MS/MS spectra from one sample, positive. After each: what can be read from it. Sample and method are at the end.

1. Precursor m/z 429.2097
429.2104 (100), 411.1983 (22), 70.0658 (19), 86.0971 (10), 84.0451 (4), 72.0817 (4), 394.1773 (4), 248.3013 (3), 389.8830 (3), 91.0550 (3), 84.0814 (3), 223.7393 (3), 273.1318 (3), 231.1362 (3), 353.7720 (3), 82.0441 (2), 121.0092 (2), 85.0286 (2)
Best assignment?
No annotation. Collision energy 27.5.

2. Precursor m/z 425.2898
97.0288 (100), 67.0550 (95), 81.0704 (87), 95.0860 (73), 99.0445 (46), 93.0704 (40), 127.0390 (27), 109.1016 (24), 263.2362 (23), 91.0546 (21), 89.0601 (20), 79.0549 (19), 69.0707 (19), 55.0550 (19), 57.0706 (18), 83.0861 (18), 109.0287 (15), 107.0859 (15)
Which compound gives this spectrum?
The ion is C24H41O6+. Estimated probability 1.00. Collision energy 27.5.
Peaks: 127.0390 C6H7O3+; 109.1016 C8H13+; 109.0287 C6H5O2+; 107.0859 C8H11+; 99.0445 C5H7O2+; 97.0288 C5H5O2+; 95.0860 C7H11+; 93.0704 C7H9+; 91.0546 C7H7+; 83.0861 C6H11+; 81.0704 C6H9+; 79.0549 C6H7+; 69.0707 C5H9+; 67.0550 C5H7+; 57.0706 C4H9+; 55.0550 C4H7+

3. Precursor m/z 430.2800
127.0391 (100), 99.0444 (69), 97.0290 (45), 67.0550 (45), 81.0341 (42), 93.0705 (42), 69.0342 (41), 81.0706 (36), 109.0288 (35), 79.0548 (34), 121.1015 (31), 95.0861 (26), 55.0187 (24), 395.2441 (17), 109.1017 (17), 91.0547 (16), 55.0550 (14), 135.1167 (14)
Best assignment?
Ion C22H40NO7+, likely [M+NH4]+ of C22H36O7; structure open. Estimated probability 0.99. Collision energy 27.5.
Peaks: 395.2441 C22H35O6+ (H2O + NH3 lost); 135.1167 C10H15+; 127.0391 C6H7O3+; 121.1015 C9H13+; 109.1017 C8H13+; 109.0288 C6H5O2+; 99.0444 C5H7O2+; 97.0290 C5H5O2+; 95.0861 C7H11+; 93.0705 C7H9+; 91.0547 C7H7+; 81.0706 C6H9+; 81.0341 C5H5O+; 79.0548 C6H7+; 69.0342 C4H5O+; 67.0550 C5H7+; 55.0550 C4H7+; 55.0187 C3H3O+

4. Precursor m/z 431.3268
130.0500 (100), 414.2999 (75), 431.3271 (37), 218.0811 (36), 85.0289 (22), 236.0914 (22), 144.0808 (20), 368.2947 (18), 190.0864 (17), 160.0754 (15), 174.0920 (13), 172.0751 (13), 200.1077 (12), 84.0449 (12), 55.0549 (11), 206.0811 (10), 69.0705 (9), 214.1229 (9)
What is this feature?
Ion C26H43N2O3+, likely [M+H]+ of C26H42N2O3; structure open. Estimated probability 0.72. Collision energy 27.5.
Peaks: 431.3271 C26H43N2O3+ precursor; 414.2999 C26H40NO3+ (NH3 lost); 368.2947 C25H38NO+ (CH5NO2 lost); 218.0811 C12H12NO3+; 214.1229 C14H16NO+; 206.0811 C11H12NO3+; 200.1077 C13H14NO+; 190.0864 C11H12NO2+; 174.0920 C11H12NO+; 172.0751 C11H10NO+; 160.0754 C10H10NO+; 144.0808 C10H10N+; 130.0500 C5H8NO3+; 85.0289 C4H5O2+; 84.0449 C4H6NO+; 69.0705 C5H9+; 55.0549 C4H7+

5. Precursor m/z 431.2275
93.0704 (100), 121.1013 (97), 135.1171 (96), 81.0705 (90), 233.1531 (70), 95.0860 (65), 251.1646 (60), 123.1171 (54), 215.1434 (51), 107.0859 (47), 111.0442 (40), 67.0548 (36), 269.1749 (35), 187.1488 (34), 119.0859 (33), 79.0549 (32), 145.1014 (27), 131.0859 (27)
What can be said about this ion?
Ion C21H35O9+, likely [M+H]+ of C21H34O9; structure open. Estimated probability 0.92. Collision energy 27.5.
Peaks: 269.1749 C15H25O4+; 251.1646 C15H23O3+; 233.1531 C15H21O2+; 215.1434 C15H19O+; 187.1488 C14H19+; 145.1014 C11H13+; 135.1171 C10H15+; 131.0859 C10H11+; 123.1171 C9H15+; 121.1013 C9H13+; 119.0859 C9H11+; 111.0442 C6H7O2+; 107.0859 C8H11+; 95.0860 C7H11+; 93.0704 C7H9+; 81.0705 C6H9+; 79.0549 C6H7+; 67.0548 C5H7+

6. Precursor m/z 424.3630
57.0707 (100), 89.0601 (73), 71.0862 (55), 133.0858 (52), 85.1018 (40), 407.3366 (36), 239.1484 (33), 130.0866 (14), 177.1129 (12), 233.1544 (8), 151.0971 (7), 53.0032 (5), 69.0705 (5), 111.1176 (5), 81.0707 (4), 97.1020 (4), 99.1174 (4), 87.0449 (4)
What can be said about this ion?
Ion C22H50NO6+, likely [M+NH4]+ of C22H46O6; structure open. Likely class: Organooxygen compounds. Estimated probability 0.90. Collision energy 27.5.
Peaks: 407.3366 C22H47O6+ (NH3 lost); 239.1484 C10H23O6+; 151.0971 C6H15O4+; 111.1176 C8H15+; 99.1174 C7H15+; 97.1020 C7H13+; 87.0449 C4H7O2+; 85.1018 C6H13+; 81.0707 C6H9+; 71.0862 C5H11+; 69.0705 C5H9+; 57.0707 C4H9+; 53.0032 C3HO+

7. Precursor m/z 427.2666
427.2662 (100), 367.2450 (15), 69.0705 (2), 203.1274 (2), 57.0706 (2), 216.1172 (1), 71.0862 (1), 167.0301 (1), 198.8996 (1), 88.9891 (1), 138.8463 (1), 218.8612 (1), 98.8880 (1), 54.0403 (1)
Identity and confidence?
No annotation. Collision energy 27.5.

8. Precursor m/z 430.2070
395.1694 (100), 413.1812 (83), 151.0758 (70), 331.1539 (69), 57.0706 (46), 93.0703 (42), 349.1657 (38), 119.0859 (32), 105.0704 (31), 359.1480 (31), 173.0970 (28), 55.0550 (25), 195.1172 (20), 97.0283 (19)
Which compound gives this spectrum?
Ion C20H32NO9+, likely [M+NH4]+ of C20H28O9; structure open. Estimated probability 0.99. Collision energy 27.5.
Candidates for C20H28O9 [M+NH4]+, with the chance of each: Trachyspic acid, CCCCCCCCCC1=COC2(CC(C(=O)O)C(CC(=O)O)(C(=O)O)O2)C1=O 19%; CC1COC2CC34C5OC(=O)C3(OC3OC(O)C(O)C34C(C(C)(C)C)C5O)C12O 17%; CC1COC2C(O)C34C5CC(C(C)(C)C)C36C(OC(O)C6O)OC4(C(=O)O5)C12O 15%; Austrobuxusin K, COC(C)C1(O)CC2(OC1=O)C1OC1C1(O)C3C(=O)OC(C3C(C)C)C(O)C21C 6%; other 43%
Peaks: 413.1812 C20H29O9+ (NH3 lost); 395.1694 C20H27O8+ (H2O + NH3 lost); 349.1657 C19H25O6+ (CH7NO3 lost); 331.1539 C19H23O5+ (CH9NO4 lost); 195.1172 C15H15+; 173.0970 C12H13O+; 151.0758 C9H11O2+; 119.0859 C9H11+; 105.0704 C8H9+; 97.0283 C5H5O2+; 93.0703 C7H9+; 57.0706 C4H9+; 55.0550 C4H7+

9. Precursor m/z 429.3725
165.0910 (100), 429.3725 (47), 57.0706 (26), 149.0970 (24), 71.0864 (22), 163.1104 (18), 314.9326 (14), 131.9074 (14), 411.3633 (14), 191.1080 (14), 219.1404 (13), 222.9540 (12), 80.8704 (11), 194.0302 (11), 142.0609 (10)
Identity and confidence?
The ion is C29H49O2+. Estimated probability 0.98. Collision energy 27.5.
Peaks: 429.3725 C29H49O2+ precursor; 411.3633 C29H47O+ (H2O lost); 165.0910 C10H13O2+; 149.0970 C10H13O+; 71.0864 C5H11+; 57.0706 C4H9+

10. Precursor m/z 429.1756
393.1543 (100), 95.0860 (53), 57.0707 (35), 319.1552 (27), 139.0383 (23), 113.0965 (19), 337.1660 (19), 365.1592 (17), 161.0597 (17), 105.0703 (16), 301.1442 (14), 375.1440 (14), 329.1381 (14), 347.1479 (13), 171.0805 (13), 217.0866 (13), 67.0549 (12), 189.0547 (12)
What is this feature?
Ion C20H29O10+, likely [M+H]+ of C20H28O10; structure open. Estimated probability 0.91. Collision energy 27.5.
Candidates for C20H28O10 [M+H]+, with the chance of each: CC1C(O)OC2C(O)C34C5CC(C(C)(C)C)C36C(OC(O)C6O)OC4(C(=O)O5)C12O 43%; CC1C(O)OC2C(O)C34C5CC(C(C)(C)C)C3(CO)C(OC=O)OC4(C(=O)O5)C12O 5%; CC1C(O)OC2CC34C5OC(=O)C3(OC3OCOC(O)C34C(C(C)(C)C)C5O)C21O 5%; other 47%
Peaks: 393.1543 C20H25O8+ (2 H2O lost); 375.1440 C20H23O7+ (3 H2O lost); 365.1592 C19H25O7+ (CH2O2 + H2O lost); 337.1660 C18H25O6+ (C2H4O4 lost); 329.1381 C19H21O5+; 319.1552 C18H23O5+; 301.1442 C18H21O4+; 217.0866 C13H13O3+; 189.0547 C11H9O3+; 171.0805 C12H11O+; 161.0597 C10H9O2+; 139.0383 C7H7O3+; 113.0965 C7H13O+; 105.0703 C8H9+; 95.0860 C7H11+; 67.0549 C5H7+; 57.0707 C4H9+

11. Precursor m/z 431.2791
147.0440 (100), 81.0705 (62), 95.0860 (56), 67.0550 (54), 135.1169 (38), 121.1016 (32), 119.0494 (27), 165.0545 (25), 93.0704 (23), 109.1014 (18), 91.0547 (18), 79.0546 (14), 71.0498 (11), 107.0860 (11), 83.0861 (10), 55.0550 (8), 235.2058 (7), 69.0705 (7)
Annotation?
The ion is C26H39O5+. Estimated probability 0.91. Collision energy 27.5.
Peaks: 235.2058 C16H27O+; 165.0545 C9H9O3+; 147.0440 C9H7O2+; 135.1169 C10H15+; 121.1016 C9H13+; 119.0494 C8H7O+; 109.1014 C8H13+; 107.0860 C8H11+; 95.0860 C7H11+; 93.0704 C7H9+; 91.0547 C7H7+; 83.0861 C6H11+; 81.0705 C6H9+; 79.0546 C6H7+; 71.0498 C4H7O+; 69.0705 C5H9+; 67.0550 C5H7+; 55.0550 C4H7+

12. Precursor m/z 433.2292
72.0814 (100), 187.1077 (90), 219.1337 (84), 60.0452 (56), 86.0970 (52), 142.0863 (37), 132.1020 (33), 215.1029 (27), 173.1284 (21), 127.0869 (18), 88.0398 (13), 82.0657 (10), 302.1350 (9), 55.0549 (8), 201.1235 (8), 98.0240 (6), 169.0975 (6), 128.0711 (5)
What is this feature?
Ion C18H33N4O8+, likely [M+H]+ of C18H32N4O8; structure open. Estimated probability 0.95. Collision energy 27.5.
Candidates for C18H32N4O8 [M+H]+, with the chance of each: CC(C)CC(NC(=O)C(CO)NC(=O)C(CC(=O)O)NC(=O)C(N)C(C)C)C(=O)O (in silico) 8%; CCC(C)C(NC(=O)C(CO)NC(=O)C(CC(=O)O)NC(=O)C(N)C(C)C)C(=O)O (in silico) 4%; other 88%
Peaks: 302.1350 C12H20N3O6+; 219.1337 C9H19N2O4+; 215.1029 C9H15N2O4+; 201.1235 C9H17N2O3+; 187.1077 C8H15N2O3+; 173.1284 C8H17N2O2+; 169.0975 C8H13N2O2+; 142.0863 C7H12NO2+; 132.1020 C6H14NO2+; 128.0711 C6H10NO2+; 127.0869 C6H11N2O+; 98.0240 C4H4NO2+; 88.0398 C3H6NO2+; 86.0970 C5H12N+; 82.0657 C5H8N+; 72.0814 C4H10N+; 60.0452 C2H6NO+; 55.0549 C4H7+

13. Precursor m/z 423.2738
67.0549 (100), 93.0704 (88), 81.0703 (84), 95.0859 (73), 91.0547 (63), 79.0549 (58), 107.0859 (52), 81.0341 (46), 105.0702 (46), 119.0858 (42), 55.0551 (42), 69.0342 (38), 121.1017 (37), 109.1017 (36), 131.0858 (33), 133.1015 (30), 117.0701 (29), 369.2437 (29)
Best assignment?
The ion is C24H39O6+. Estimated probability 0.99. Collision energy 27.5.
Peaks: 369.2437 C24H33O3+ (3 H2O lost); 133.1015 C10H13+; 131.0858 C10H11+; 121.1017 C9H13+; 119.0858 C9H11+; 117.0701 C9H9+; 109.1017 C8H13+; 107.0859 C8H11+; 105.0702 C8H9+; 95.0859 C7H11+; 93.0704 C7H9+; 91.0547 C7H7+; 81.0703 C6H9+; 81.0341 C5H5O+; 79.0549 C6H7+; 69.0342 C4H5O+; 67.0549 C5H7+; 55.0551 C4H7+

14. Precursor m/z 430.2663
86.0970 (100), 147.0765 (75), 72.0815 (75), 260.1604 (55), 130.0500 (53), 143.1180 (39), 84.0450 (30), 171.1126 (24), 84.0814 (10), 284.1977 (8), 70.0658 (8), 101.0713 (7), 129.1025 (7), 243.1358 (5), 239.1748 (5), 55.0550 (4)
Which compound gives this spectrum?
Ion C19H36N5O6+, likely [M+H]+ of C19H35N5O6; structure open. Estimated probability 0.99. Collision energy 27.5.
Peaks: 284.1977 C14H26N3O3+; 260.1604 C11H22N3O4+; 239.1748 C13H23N2O2+; 171.1126 C8H15N2O2+; 147.0765 C5H11N2O3+; 143.1180 C7H15N2O+; 130.0500 C5H8NO3+; 129.1025 C6H13N2O+; 101.0713 C4H9N2O+; 86.0970 C5H12N+; 84.0814 C5H10N+; 84.0450 C4H6NO+; 72.0815 C4H10N+; 70.0658 C4H8N+; 55.0550 C4H7+

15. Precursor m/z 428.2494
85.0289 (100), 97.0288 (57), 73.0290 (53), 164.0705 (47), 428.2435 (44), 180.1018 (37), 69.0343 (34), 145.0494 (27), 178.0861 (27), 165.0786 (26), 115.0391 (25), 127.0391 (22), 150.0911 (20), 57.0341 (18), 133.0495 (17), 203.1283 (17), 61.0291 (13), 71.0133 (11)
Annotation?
The ion is C18H38NO10+. Estimated probability 1.00. Collision energy 27.5.
Peaks: 203.1283 C10H19O4+; 180.1018 C10H14NO2+; 178.0861 C10H12NO2+; 165.0786 C9H11NO2+•; 164.0705 C9H10NO2+; 150.0911 C9H12NO+; 145.0494 C6H9O4+; 133.0495 C5H9O4+; 127.0391 C6H7O3+; 115.0391 C5H7O3+; 97.0288 C5H5O2+; 85.0289 C4H5O2+; 73.0290 C3H5O2+; 71.0133 C3H3O2+; 69.0343 C4H5O+; 61.0291 C2H5O2+; 57.0341 C3H5O+

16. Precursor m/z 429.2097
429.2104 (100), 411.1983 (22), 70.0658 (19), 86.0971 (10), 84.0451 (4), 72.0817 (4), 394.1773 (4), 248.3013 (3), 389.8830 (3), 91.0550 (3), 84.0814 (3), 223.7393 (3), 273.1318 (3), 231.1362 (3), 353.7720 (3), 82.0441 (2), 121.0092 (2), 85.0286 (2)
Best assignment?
Unknown. Collision energy 27.5.

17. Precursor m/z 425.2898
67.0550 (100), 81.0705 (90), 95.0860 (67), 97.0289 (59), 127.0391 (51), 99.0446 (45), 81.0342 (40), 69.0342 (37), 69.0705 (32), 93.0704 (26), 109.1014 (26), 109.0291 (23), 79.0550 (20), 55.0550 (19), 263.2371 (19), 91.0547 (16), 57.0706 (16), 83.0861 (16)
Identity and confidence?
The ion is C24H41O6+. Estimated probability 1.00. Collision energy 27.5.
Peaks: 263.2371 C18H31O+; 127.0391 C6H7O3+; 109.1014 C8H13+; 109.0291 C6H5O2+; 99.0446 C5H7O2+; 97.0289 C5H5O2+; 95.0860 C7H11+; 93.0704 C7H9+; 91.0547 C7H7+; 83.0861 C6H11+; 81.0705 C6H9+; 81.0342 C5H5O+; 79.0550 C6H7+; 69.0705 C5H9+; 69.0342 C4H5O+; 67.0550 C5H7+; 57.0706 C4H9+; 55.0550 C4H7+

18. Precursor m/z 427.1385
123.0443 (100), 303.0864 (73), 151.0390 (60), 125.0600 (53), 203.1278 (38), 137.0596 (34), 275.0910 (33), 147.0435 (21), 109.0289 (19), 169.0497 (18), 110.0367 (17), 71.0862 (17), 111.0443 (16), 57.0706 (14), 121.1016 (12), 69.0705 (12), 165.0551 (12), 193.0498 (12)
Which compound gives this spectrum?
Best ion formula, uncertain: C23H23O8+. Estimated probability 0.63. Collision energy 27.5.
Peaks: 303.0864 C16H15O6+; 275.0910 C15H15O5+; 193.0498 C10H9O4+; 169.0497 C8H9O4+; 165.0551 C9H9O3+; 151.0390 C8H7O3+; 147.0435 C9H7O2+; 137.0596 C8H9O2+; 125.0600 C7H9O2+; 123.0443 C7H7O2+; 121.1016 C9H13+; 111.0443 C6H7O2+; 110.0367 C6H6O2+•; 109.0289 C6H5O2+; 71.0862 C5H11+; 69.0705 C5H9+; 57.0706 C4H9+

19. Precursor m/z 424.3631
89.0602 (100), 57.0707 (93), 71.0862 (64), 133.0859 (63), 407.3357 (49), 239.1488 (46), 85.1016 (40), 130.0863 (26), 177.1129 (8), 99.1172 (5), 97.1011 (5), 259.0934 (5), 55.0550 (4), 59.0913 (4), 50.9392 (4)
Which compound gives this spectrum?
The ion is C22H50NO6+. Likely class: Organooxygen compounds. Estimated probability 1.00. Collision energy 27.5.
Peaks: 239.1488 C10H23O6+; 99.1172 C7H15+; 97.1011 C7H13+; 85.1016 C6H13+; 71.0862 C5H11+; 57.0707 C4H9+; 55.0550 C4H7+

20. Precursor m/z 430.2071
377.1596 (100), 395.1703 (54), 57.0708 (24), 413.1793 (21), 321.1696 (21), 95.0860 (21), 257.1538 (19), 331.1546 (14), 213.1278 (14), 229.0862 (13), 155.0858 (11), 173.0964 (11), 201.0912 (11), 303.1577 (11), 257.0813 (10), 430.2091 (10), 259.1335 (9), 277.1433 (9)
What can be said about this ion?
Ion C20H32NO9+, likely [M+NH4]+ of C20H28O9; structure open. Estimated probability 0.98. Collision energy 27.5.
Candidates for C20H28O9 [M+NH4]+, with the chance of each: Trachyspic acid, CCCCCCCCCC1=COC2(CC(C(=O)O)C(CC(=O)O)(C(=O)O)O2)C1=O 9%; CC1COC2CC34C5OC(=O)C3(OC3OC(O)C(O)C34C(C(C)(C)C)C5O)C12O 6%; CC1COC2C(O)C34C5CC(C(C)(C)C)C36C(OC(O)C6O)OC4(C(=O)O5)C12O 4%; other 81%
Peaks: 430.2091 C20H32NO9+ precursor; 395.1703 C20H27O8+ (H2O + NH3 lost); 377.1596 C20H25O7+ (2 H2O + NH3 lost); 331.1546 C19H23O5+ (CH9NO4 lost); 321.1696 C18H25O5+; 277.1433 C16H21O4+; 257.1538 C17H21O2+; 229.0862 C14H13O3+; 213.1278 C15H17O+; 201.0912 C13H13O2+; 173.0964 C12H13O+; 155.0858 C12H11+; 95.0860 C7H11+; 57.0708 C4H9+

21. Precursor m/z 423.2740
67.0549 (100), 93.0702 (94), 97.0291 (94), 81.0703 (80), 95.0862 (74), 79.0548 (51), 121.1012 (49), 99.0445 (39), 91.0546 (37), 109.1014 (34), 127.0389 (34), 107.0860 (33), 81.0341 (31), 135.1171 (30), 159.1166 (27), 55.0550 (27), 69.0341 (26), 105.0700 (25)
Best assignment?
The ion is C24H39O6+. Estimated probability 0.98. Collision energy 27.5.
Peaks: 159.1166 C12H15+; 135.1171 C10H15+; 127.0389 C6H7O3+; 121.1012 C9H13+; 109.1014 C8H13+; 107.0860 C8H11+; 105.0700 C8H9+; 99.0445 C5H7O2+; 97.0291 C5H5O2+; 95.0862 C7H11+; 93.0702 C7H9+; 91.0546 C7H7+; 81.0703 C6H9+; 81.0341 C5H5O+; 79.0548 C6H7+; 69.0341 C4H5O+; 67.0549 C5H7+; 55.0550 C4H7+

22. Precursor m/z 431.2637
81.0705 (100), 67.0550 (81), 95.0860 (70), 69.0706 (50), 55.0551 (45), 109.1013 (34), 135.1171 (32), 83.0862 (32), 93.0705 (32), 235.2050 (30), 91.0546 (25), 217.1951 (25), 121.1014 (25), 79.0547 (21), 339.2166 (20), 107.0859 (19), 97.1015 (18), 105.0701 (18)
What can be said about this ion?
Ion C22H39O8+, likely [M+H]+ of C22H38O8; structure open. Estimated probability 0.92. Collision energy 27.5.
Peaks: 339.2166 C19H31O5+ (C3H8O3 lost); 235.2050 C16H27O+; 217.1951 C16H25+; 135.1171 C10H15+; 121.1014 C9H13+; 109.1013 C8H13+; 107.0859 C8H11+; 105.0701 C8H9+; 97.1015 C7H13+; 95.0860 C7H11+; 93.0705 C7H9+; 91.0546 C7H7+; 83.0862 C6H11+; 81.0705 C6H9+; 79.0547 C6H7+; 69.0706 C5H9+; 67.0550 C5H7+; 55.0551 C4H7+

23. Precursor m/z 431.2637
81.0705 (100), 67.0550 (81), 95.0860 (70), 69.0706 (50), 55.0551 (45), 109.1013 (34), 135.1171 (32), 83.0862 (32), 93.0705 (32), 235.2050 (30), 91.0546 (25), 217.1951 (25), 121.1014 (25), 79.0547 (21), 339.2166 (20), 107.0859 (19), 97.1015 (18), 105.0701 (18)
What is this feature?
Ion C22H39O8+, likely [M+H]+ of C22H38O8; structure open. Estimated probability 0.92. Collision energy 27.5.
Peaks: 339.2166 C19H31O5+ (C3H8O3 lost); 235.2050 C16H27O+; 217.1951 C16H25+; 135.1171 C10H15+; 121.1014 C9H13+; 109.1013 C8H13+; 107.0859 C8H11+; 105.0701 C8H9+; 97.1015 C7H13+; 95.0860 C7H11+; 93.0705 C7H9+; 91.0546 C7H7+; 83.0862 C6H11+; 81.0705 C6H9+; 79.0547 C6H7+; 69.0706 C5H9+; 67.0550 C5H7+; 55.0551 C4H7+

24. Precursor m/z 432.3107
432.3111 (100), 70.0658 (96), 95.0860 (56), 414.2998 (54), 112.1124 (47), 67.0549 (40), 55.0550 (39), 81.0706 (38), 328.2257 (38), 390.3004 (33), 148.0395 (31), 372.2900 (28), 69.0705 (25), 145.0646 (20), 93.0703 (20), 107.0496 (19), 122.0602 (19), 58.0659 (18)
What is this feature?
The ion is C26H42NO4+. Estimated probability 0.98. Collision energy 27.5.
Peaks: 432.3111 C26H42NO4+ precursor; 414.2998 C26H40NO3+ (H2O lost); 390.3004 C24H40NO3+ (C2H2O lost); 372.2900 C24H38NO2+ (C2H4O2 lost); 148.0395 C8H6NO2+; 145.0646 C10H9O+; 122.0602 C7H8NO+; 112.1124 C7H14N+; 107.0496 C7H7O+; 95.0860 C7H11+; 93.0703 C7H9+; 81.0706 C6H9+; 70.0658 C4H8N+; 69.0705 C5H9+; 67.0549 C5H7+; 58.0659 C3H8N+; 55.0550 C4H7+

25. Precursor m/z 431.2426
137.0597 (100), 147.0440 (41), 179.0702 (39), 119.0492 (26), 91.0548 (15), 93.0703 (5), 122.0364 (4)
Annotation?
Best ion formula, uncertain: C25H35O6+. Estimated probability 0.76. Collision energy 27.5.
Peaks: 179.0702 C10H11O3+; 147.0440 C9H7O2+; 137.0597 C8H9O2+; 119.0492 C8H7O+; 93.0703 C7H9+; 91.0548 C7H7+

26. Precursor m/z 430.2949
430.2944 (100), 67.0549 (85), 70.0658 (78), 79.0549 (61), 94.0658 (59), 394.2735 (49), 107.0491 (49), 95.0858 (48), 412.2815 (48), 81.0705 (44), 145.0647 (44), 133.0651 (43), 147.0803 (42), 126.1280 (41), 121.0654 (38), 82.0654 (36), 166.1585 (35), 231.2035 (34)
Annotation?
The ion is C26H40NO4+. Estimated probability 0.99. Collision energy 27.5.
Peaks: 430.2944 C26H40NO4+ precursor; 394.2735 C26H36NO2+ (2 H2O lost); 166.1585 C11H20N+; 147.0803 C10H11O+; 145.0647 C10H9O+; 133.0651 C9H9O+; 126.1280 C8H16N+; 121.0654 C8H9O+; 107.0491 C7H7O+; 95.0858 C7H11+; 94.0658 C6H8N+; 82.0654 C5H8N+; 81.0705 C6H9+; 79.0549 C6H7+; 70.0658 C4H8N+; 67.0549 C5H7+

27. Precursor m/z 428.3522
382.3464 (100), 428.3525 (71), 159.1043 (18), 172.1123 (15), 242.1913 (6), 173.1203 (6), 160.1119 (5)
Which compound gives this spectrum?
The ion is C28H46NO2+. Estimated probability 0.95. Collision energy 27.5.
Peaks: 428.3525 C28H46NO2+ precursor; 382.3464 C27H44N+ (CH2O2 lost); 242.1913 C17H24N+; 172.1123 C12H14N+; 160.1119 C11H14N+; 159.1043 C11H13N+•

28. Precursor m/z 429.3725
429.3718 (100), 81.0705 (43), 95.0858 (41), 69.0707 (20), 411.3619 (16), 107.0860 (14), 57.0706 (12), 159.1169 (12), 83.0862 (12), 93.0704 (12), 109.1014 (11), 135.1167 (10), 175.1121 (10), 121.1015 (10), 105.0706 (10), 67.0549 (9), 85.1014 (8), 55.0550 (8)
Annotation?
Ion C29H49O2+, likely [M+H]+ of C29H48O2; structure open. Estimated probability 0.94. Collision energy 27.5.
Candidates for C29H48O2 [M+H]+, with the chance of each: CCC(CCC(C)C1CCC2C3C(=O)C=C4CC(O)CCC4(C)C3CCC12C)C(C)C 46%; Stigmastane-3,6-dione, CCC(CCC(C)C1CCC2C3CC(=O)C4CC(=O)CCC4(C)C3CCC12C)C(C)C 8%; CCC(CCC(C)C1CCC2C3C(C=O)=C4CC(O)CCC4(C)C3CCC12C)C(C)C 4%; CCC(CCC(C)C1CCC2C3C(=O)C(=O)C4CCCCC4(C)C3CCC12C)C(C)C 3%; other 39%
Peaks: 429.3718 C29H49O2+ precursor; 411.3619 C29H47O+ (H2O lost); 175.1121 C12H15O+; 159.1169 C12H15+; 135.1167 C10H15+; 121.1015 C9H13+; 109.1014 C8H13+; 107.0860 C8H11+; 105.0706 C8H9+; 95.0858 C7H11+; 93.0704 C7H9+; 85.1014 C6H13+; 83.0862 C6H11+; 81.0705 C6H9+; 69.0707 C5H9+; 67.0549 C5H7+; 57.0706 C4H9+; 55.0550 C4H7+

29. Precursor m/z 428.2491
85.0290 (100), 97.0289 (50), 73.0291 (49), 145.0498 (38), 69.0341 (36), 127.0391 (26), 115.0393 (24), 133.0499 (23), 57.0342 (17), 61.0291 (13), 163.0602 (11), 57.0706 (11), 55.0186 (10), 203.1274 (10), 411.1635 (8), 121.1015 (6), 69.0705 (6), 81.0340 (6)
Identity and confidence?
Ion C18H38NO10+, likely [M+NH4]+ of C18H34O10; structure open. Likely class: Fatty Acyls. Estimated probability 0.98. Collision energy 27.5.
Candidates for C18H34O10 [M+NH4]+, with the chance of each: CCCCCCCOC1OC(COC2OCC(O)C(O)C2O)C(O)C(O)C1O (in silico) 20%; other 80%
Peaks: 203.1274 C10H19O4+; 163.0602 C6H11O5+; 145.0498 C6H9O4+; 133.0499 C5H9O4+; 127.0391 C6H7O3+; 121.1015 C9H13+; 115.0393 C5H7O3+; 97.0289 C5H5O2+; 85.0290 C4H5O2+; 81.0340 C5H5O+; 73.0291 C3H5O2+; 69.0705 C5H9+; 69.0341 C4H5O+; 61.0291 C2H5O2+; 57.0706 C4H9+; 57.0342 C3H5O+; 55.0186 C3H3O+

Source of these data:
Study organism: Ginkgo biloba
Instrument: Q Exactive
Data set: Reference metabolome of Ginkgo biloba, several tissues, redundant spectra removed
